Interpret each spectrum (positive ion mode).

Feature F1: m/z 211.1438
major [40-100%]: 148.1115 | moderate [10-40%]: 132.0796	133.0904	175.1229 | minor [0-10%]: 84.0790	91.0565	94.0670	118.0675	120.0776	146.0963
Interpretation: Composition C11H19N2O2+; not identified further. This ion alone may not settle the call. (p = 0.97). RT = 2.6 min.
Peak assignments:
146.0963 = C10H12N+ (loss of CH7NO2)
148.1115 = C10H14N+ (loss of CH5NO2)
175.1229 = C11H15N2+ (loss of 2 H2O)

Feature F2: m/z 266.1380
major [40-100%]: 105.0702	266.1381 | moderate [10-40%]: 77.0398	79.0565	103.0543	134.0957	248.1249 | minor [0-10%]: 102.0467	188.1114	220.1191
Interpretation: Composition C14H20NO4+; not identified further. (p = 1.00). RT = 2.6 min.
Peak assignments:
77.0398 = C6H5+
103.0543 = C8H7+
105.0702 = C8H9+
134.0957 = C9H12N+
266.1381 = C14H20NO4+ precursor

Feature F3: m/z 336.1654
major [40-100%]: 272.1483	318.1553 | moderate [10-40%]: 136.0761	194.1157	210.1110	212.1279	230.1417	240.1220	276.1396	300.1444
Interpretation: Likely formula C14H25NO8 ([M+H]+, ion C14H26NO8+). Class: Carboxylic acids and derivatives. (p = 0.95). RT = 2.3 min.
Peak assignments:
136.0761 = C8H10NO+
212.1279 = C11H18NO3+
240.1220 = C12H18NO4+ (loss of C2H8O4)
272.1483 = C13H22NO5+ (loss of CH2O2 + H2O)
300.1444 = C14H22NO6+ (loss of 2 H2O)
318.1553 = C14H24NO7+ (loss of H2O)

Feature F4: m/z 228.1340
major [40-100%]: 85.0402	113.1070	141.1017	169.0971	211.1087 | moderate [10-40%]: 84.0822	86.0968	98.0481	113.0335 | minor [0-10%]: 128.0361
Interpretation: Composition C10H18N3O3+; not identified further. Class: Carboxylic acids and derivatives. (p = 1.00). RT = 2.5 min.
Peak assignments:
85.0402 = C3H5N2O+
86.0968 = C5H12N+
113.1070 = C6H13N2+
141.1017 = C7H13N2O+ (loss of C3H5NO2)
169.0971 = C8H13N2O2+ (loss of C2H5NO)
211.1087 = C10H15N2O3+ (loss of NH3)

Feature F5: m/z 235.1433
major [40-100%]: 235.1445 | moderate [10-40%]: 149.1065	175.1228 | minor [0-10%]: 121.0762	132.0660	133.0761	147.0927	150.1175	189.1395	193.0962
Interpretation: Likely formula C13H18N2O2 ([M+H]+, ion C13H19N2O2+). (p = 0.95). RT = 2.7 min.
Peak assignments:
121.0762 = C7H9N2+
133.0761 = C8H9N2+
147.0927 = C9H11N2+ (loss of C4H8O2)
175.1228 = C11H15N2+ (loss of C2H4O2)
189.1395 = C12H17N2+ (loss of CH2O2)
235.1445 = C13H19N2O2+ precursor

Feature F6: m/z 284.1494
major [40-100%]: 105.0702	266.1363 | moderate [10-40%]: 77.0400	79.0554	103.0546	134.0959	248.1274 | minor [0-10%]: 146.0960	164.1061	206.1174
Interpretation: Likely formula C14H21NO5 ([M+H]+, ion C14H22NO5+). (p = 0.95). RT = 2.6 min.
Peak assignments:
79.0554 = C6H7+
103.0546 = C8H7+
105.0702 = C8H9+
134.0959 = C9H12N+
206.1174 = C12H16NO2+ (loss of C2H6O3)
248.1274 = C14H18NO3+ (loss of 2 H2O)

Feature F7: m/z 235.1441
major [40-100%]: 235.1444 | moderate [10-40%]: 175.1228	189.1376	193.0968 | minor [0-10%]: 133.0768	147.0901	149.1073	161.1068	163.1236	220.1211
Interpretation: Likely formula C13H18N2O2 ([M+H]+, ion C13H19N2O2+). (p = 0.99). RT = 2.4 min.
Peak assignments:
133.0768 = C8H9N2+
149.1073 = C9H13N2+ (loss of C4H6O2)
161.1068 = C10H13N2+ (loss of C3H6O2)
163.1236 = C10H15N2+ (loss of C3H4O2)
175.1228 = C11H15N2+ (loss of C2H4O2)
193.0968 = C10H13N2O2+ (loss of C3H6)
220.1211 = C12H16N2O2+•
235.1444 = C13H19N2O2+ precursor

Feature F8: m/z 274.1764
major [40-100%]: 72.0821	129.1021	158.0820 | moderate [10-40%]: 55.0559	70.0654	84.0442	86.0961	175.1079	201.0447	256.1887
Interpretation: Likely formula C12H23N3O4 ([M+H]+, ion C12H24N3O4+). Class: Carboxylic acids and derivatives. (p = 0.96). RT = 2.6 min.
Peak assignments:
70.0654 = C4H8N+
72.0821 = C4H10N+
84.0442 = C4H6NO+
86.0961 = C5H12N+
129.1021 = C6H13N2O+
158.0820 = C7H12NO3+
175.1079 = C7H15N2O3+ (loss of C5H9NO)

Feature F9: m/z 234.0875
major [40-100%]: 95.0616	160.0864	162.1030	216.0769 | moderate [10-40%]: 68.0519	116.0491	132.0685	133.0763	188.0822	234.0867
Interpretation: Likely formula C11H11N3O3 ([M+H]+, ion C11H12N3O3+). (p = 0.92). RT = 2.7 min.
Peak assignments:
95.0616 = C5H7N2+
116.0491 = C8H6N+
132.0685 = C8H8N2+•
133.0763 = C8H9N2+
160.0864 = C9H10N3+ (loss of C2H2O3)
162.1030 = C9H12N3+ (loss of C2O3)
188.0822 = C10H10N3O+ (loss of CH2O2)
216.0769 = C11H10N3O2+ (loss of H2O)
234.0867 = C11H12N3O3+ precursor

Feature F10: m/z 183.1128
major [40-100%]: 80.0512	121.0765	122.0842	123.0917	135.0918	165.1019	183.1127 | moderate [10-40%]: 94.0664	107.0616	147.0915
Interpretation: Composition C9H15N2O2+; not identified further. Class: Diazines. (p = 0.99). RT = 2.5 min.
Peak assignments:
94.0664 = C6H8N+ (loss of C3H7NO2)
107.0616 = C6H7N2+ (loss of C3H8O2)
121.0765 = C7H9N2+ (loss of C2H6O2)
122.0842 = C7H10N2+•
123.0917 = C7H11N2+ (loss of C2H4O2)
135.0918 = C8H11N2+ (loss of CH4O2)
147.0915 = C9H11N2+ (loss of 2 H2O)
165.1019 = C9H13N2O+ (loss of H2O)
183.1127 = C9H15N2O2+ precursor

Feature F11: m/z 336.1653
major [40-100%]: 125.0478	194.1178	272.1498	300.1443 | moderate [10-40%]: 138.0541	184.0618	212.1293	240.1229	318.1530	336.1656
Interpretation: Likely formula C14H25NO8 ([M+H]+, ion C14H26NO8+). (p = 0.96). RT = 2.6 min.
Peak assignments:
125.0478 = C6H7NO2+•
184.0618 = C8H10NO4+
194.1178 = C11H16NO2+
212.1293 = C11H18NO3+
240.1229 = C12H18NO4+ (loss of C2H8O4)
272.1498 = C13H22NO5+ (loss of CH2O2 + H2O)
300.1443 = C14H22NO6+ (loss of 2 H2O)
336.1656 = C14H26NO8+ precursor

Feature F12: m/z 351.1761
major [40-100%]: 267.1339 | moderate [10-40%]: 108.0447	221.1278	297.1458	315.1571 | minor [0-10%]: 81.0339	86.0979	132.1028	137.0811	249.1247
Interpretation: Likely formula C14H26N2O8 ([M+H]+, ion C14H27N2O8+). Class: Carboxylic acids and derivatives. (p = 0.97). RT = 2.3 min.
Peak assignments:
81.0339 = C5H5O+
108.0447 = C6H6NO+
132.1028 = C6H14NO2+
137.0811 = C5H13O4+
221.1278 = C12H17N2O2+
249.1247 = C13H17N2O3+
267.1339 = C13H19N2O4+ (loss of CH8O4)
297.1458 = C14H21N2O5+ (loss of 3 H2O)
315.1571 = C14H23N2O6+ (loss of 2 H2O)

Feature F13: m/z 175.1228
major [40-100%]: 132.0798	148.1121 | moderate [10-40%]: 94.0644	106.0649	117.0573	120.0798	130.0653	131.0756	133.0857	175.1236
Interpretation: Composition C11H15N2+; not identified further. This ion alone may not settle the call. (p = 0.97). RT = 2.6 min.
Peak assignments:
94.0644 = C6H8N+ (loss of C5H7N)
106.0649 = C7H8N+ (loss of C4H7N)
117.0573 = C8H7N+•
130.0653 = C9H8N+ (loss of C2H7N)
148.1121 = C10H14N+ (loss of HCN)
175.1236 = C11H15N2+ precursor

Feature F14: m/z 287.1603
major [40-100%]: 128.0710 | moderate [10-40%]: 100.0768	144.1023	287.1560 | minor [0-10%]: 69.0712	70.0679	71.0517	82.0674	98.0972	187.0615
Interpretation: Likely formula C13H22N2O5 ([M+H]+, ion C13H23N2O5+). (p = 0.96). RT = 2.5 min.
Peak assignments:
69.0712 = C5H9+
98.0972 = C6H12N+
100.0768 = C5H10NO+
128.0710 = C6H10NO2+
144.1023 = C7H14NO2+
187.0615 = C8H11O5+

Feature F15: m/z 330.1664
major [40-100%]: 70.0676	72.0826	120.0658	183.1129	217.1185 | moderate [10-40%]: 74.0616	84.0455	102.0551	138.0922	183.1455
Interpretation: Likely formula C14H23N3O6 ([M+H]+, ion C14H24N3O6+). (p = 0.96). RT = 2.3 min.
Peak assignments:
84.0455 = C4H6NO+
102.0551 = C4H8NO2+
120.0658 = C4H10NO3+
138.0922 = C8H12NO+
183.1129 = C9H15N2O2+
217.1185 = C9H17N2O4+

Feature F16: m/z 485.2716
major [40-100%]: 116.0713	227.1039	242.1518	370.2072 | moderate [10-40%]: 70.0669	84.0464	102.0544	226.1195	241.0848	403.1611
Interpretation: Likely formula C21H36N6O7 ([M+H]+, ion C21H37N6O7+). (p = 0.96). RT = 2.2 min.
Peak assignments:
102.0544 = C4H8NO2+
116.0713 = C5H10NO2+
226.1195 = C10H16N3O3+
241.0848 = C11H9N6O+
370.2072 = C16H28N5O5+

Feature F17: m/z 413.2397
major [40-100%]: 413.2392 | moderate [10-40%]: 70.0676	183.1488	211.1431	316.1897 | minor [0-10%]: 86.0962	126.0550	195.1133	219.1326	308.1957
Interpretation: Likely formula C19H32N4O6 ([M+H]+, ion C19H33N4O6+). (p = 0.96). RT = 2.3 min.
Peak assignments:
86.0962 = C5H12N+
126.0550 = C6H8NO2+
183.1488 = C10H19N2O+
195.1133 = C10H15N2O2+
413.2392 = C19H33N4O6+ precursor

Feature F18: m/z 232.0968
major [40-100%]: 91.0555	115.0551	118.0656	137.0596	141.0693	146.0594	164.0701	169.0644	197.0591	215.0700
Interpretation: Composition C13H14NO3+; not identified further. (p = 1.00). RT = 2.5 min.
Peak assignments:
91.0555 = C7H7+
115.0551 = C9H7+
118.0656 = C8H8N+
137.0596 = C8H9O2+ (loss of C5H5NO)
141.0693 = C11H9+ (loss of C2H5NO3)
146.0594 = C9H8NO+ (loss of C4H6O2)
164.0701 = C9H10NO2+ (loss of C4H4O)
169.0644 = C12H9O+ (loss of CH5NO2)
197.0591 = C13H9O2+ (loss of H2O + NH3)
215.0700 = C13H11O3+ (loss of NH3)

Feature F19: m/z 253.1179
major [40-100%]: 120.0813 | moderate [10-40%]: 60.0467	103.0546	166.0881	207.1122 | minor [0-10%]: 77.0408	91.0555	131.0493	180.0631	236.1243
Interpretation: [M+H]+ of C12H16N2O4: Ser-phe, NC(CO)C(=O)NC(Cc1ccccc1)C(=O)O, or an isomer much like it. (p = 0.93). RT = 2.7 min.
Possible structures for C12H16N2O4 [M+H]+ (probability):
Ser-phe, NC(CO)C(=O)NC(Cc1ccccc1)C(=O)O, p=0.93
other, p=0.07
Peak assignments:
91.0555 = C7H7+
103.0546 = C8H7+
120.0813 = C8H10N+
131.0493 = C9H7O+
207.1122 = C11H15N2O2+ (loss of CH2O2)

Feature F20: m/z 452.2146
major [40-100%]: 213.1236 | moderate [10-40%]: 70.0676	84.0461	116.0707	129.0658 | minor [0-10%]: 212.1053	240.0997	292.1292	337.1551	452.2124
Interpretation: Likely formula C20H29N5O7 ([M+H]+, ion C20H30N5O7+). Class: Polypeptides. (p = 0.99). RT = 2.3 min.
Possible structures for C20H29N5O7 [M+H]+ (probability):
NC(=O)CCC(NC(=O)C1CCC(=O)N1)C(=O)N1CCCC1C(=O)N1CCCC1C(=O)O (in silico), p=0.21
other, p=0.79
Peak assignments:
116.0707 = C5H10NO2+
129.0658 = C5H9N2O2+
213.1236 = C10H17N2O3+
292.1292 = C14H18N3O4+
452.2124 = C20H30N5O7+ precursor

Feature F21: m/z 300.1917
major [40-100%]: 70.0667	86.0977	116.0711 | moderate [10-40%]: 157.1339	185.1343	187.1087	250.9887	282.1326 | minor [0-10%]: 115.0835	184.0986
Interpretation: Likely formula C14H25N3O4 ([M+H]+, ion C14H26N3O4+). (p = 0.93). RT = 2.6 min.
Possible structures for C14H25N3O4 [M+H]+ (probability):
Ala-Ile-Pro, CCC(C)C(NC(=O)C(C)N)C(=O)N1CCCC1C(=O)O, p=0.11
Ala-Leu-Pro, CC(C)CC(NC(=O)C(C)N)C(=O)N1CCCC1C(=O)O, p=0.09
other, p=0.80
Peak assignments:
86.0977 = C5H12N+
116.0711 = C5H10NO2+
157.1339 = C8H17N2O+
184.0986 = C9H14NO3+
187.1087 = C8H15N2O3+

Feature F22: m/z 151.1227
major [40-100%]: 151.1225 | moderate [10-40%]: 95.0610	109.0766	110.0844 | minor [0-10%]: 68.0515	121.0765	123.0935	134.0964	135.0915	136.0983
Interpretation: Composition C9H15N2+; not identified further. (p = 0.99). RT = 2.3 min.
Peak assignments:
95.0610 = C5H7N2+ (loss of C4H8)
109.0766 = C6H9N2+ (loss of C3H6)
121.0765 = C7H9N2+ (loss of C2H6)
134.0964 = C9H12N+ (loss of NH3)
135.0915 = C8H11N2+ (loss of CH4)
151.1225 = C9H15N2+ precursor

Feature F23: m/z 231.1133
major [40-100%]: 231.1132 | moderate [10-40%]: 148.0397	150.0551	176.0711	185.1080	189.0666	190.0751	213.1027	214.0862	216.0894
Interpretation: Composition C13H15N2O2+; not identified further. (p = 1.00). RT = 2.2 min.
Peak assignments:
148.0397 = C8H6NO2+ (loss of C5H9N)
150.0551 = C8H8NO2+ (loss of C5H7N)
176.0711 = C10H10NO2+ (loss of C3H5N)
185.1080 = C12H13N2+ (loss of CH2O2)
189.0666 = C10H9N2O2+ (loss of C3H6)
190.0751 = C10H10N2O2+•
213.1027 = C13H13N2O+ (loss of H2O)
214.0862 = C13H12NO2+ (loss of NH3)
216.0894 = C12H12N2O2+•
231.1132 = C13H15N2O2+ precursor

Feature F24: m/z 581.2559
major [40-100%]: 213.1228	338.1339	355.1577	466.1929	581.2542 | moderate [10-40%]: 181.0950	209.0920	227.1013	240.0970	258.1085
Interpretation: Likely formula C25H36N6O10 ([M+H]+, ion C25H37N6O10+). (p = 0.98). RT = 2.6 min.
Peak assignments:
209.0920 = C10H13N2O3+
258.1085 = C10H16N3O5+
466.1929 = C20H28N5O8+
581.2542 = C25H37N6O10+ precursor

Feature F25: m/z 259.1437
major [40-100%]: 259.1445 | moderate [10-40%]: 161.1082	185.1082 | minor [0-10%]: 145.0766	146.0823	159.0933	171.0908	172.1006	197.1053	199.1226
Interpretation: Composition C15H19N2O2+; not identified further. (p = 0.93). RT = 2.3 min.
Peak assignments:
145.0766 = C9H9N2+
159.0933 = C10H11N2+
161.1082 = C10H13N2+ (loss of C5H6O2)
172.1006 = C11H12N2+•
185.1082 = C12H13N2+ (loss of C3H6O2)
199.1226 = C13H15N2+ (loss of C2H4O2)
259.1445 = C15H19N2O2+ precursor

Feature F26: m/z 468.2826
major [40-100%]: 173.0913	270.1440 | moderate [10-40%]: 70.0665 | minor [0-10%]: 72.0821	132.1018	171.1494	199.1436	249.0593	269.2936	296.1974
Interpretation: Likely formula C22H37N5O6 ([M+H]+, ion C22H38N5O6+). Class: Polypeptides. (p = 0.99). RT = 2.4 min.
Possible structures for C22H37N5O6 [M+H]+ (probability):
CC(C)C(N)C(=O)NC(C(=O)N1CCCC1C(=O)N1CCCC1C(=O)NCC(=O)O)C(C)C (in silico), p=0.20
other, p=0.80
Peak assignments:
72.0821 = C4H10N+
171.1494 = C9H19N2O+
270.1440 = C12H20N3O4+

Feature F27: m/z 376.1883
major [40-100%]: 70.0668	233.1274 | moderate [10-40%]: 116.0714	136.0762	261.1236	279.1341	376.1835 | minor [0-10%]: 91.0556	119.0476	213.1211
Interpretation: Likely formula C19H25N3O5 ([M+H]+, ion C19H26N3O5+). (p = 0.96). RT = 2.7 min.
Possible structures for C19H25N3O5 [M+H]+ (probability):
Pro-Tyr-Pro, O=C(NC(Cc1ccc(O)cc1)C(=O)N1CCCC1C(=O)O)C1CCCN1, p=0.46
Tyr-Pro-Pro, NC(Cc1ccc(O)cc1)C(=O)N1CCCC1C(=O)N1CCCC1C(=O)O, p=0.06
other, p=0.48
Peak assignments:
91.0556 = C7H7+
116.0714 = C5H10NO2+
136.0762 = C8H10NO+
261.1236 = C14H17N2O3+
279.1341 = C14H19N2O4+ (loss of C5H7NO)
376.1835 = C19H26N3O5+ precursor

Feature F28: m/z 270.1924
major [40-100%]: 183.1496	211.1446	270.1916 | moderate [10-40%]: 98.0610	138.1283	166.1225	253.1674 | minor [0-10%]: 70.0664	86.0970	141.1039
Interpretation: Likely formula C12H23N5O2 ([M+H]+, ion C12H24N5O2+). (p = 0.98). RT = 2.3 min.
Possible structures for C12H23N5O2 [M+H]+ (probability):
cyclo(L-Leu-Arg), CC(C)CC1NC(=O)C(CCCNC(=N)N)NC1=O, p=0.44
CCC(C)C1NC(=O)C(CCCNC(=N)N)NC1=O (in silico), p=0.07
other, p=0.49
Peak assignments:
70.0664 = C4H8N+
86.0970 = C5H12N+
98.0610 = C5H8NO+
138.1283 = C9H16N+
166.1225 = C10H16NO+
183.1496 = C10H19N2O+ (loss of C2H5N3O)
211.1446 = C11H19N2O2+ (loss of CH5N3)
253.1674 = C12H21N4O2+ (loss of NH3)
270.1916 = C12H24N5O2+ precursor

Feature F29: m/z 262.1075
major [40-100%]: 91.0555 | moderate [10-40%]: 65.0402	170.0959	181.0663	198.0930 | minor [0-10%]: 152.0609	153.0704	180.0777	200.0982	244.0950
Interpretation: Likely formula C14H15NO4 ([M+H]+, ion C14H16NO4+). (p = 0.94). RT = 2.4 min.
Peak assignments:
91.0555 = C7H7+
153.0704 = C12H9+
170.0959 = C12H12N+ (loss of C2H4O4)
181.0663 = C13H9O+ (loss of CH7NO3)
198.0930 = C13H12NO+ (loss of CH2O2 + H2O)

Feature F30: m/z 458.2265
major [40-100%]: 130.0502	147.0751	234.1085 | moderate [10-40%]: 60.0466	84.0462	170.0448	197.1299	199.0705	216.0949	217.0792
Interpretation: Likely formula C19H31N5O8 ([M+H]+, ion C19H32N5O8+). (p = 0.95). RT = 2.7 min.
Peak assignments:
130.0502 = C5H8NO3+
170.0448 = C7H8NO4+
197.1299 = C10H17N2O2+
234.1085 = C8H16N3O5+

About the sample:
Source given for the study: vinegar
MS platform: Agilent 5977B,  TripleTOF5600
Material: commercial vinegar
Dataset: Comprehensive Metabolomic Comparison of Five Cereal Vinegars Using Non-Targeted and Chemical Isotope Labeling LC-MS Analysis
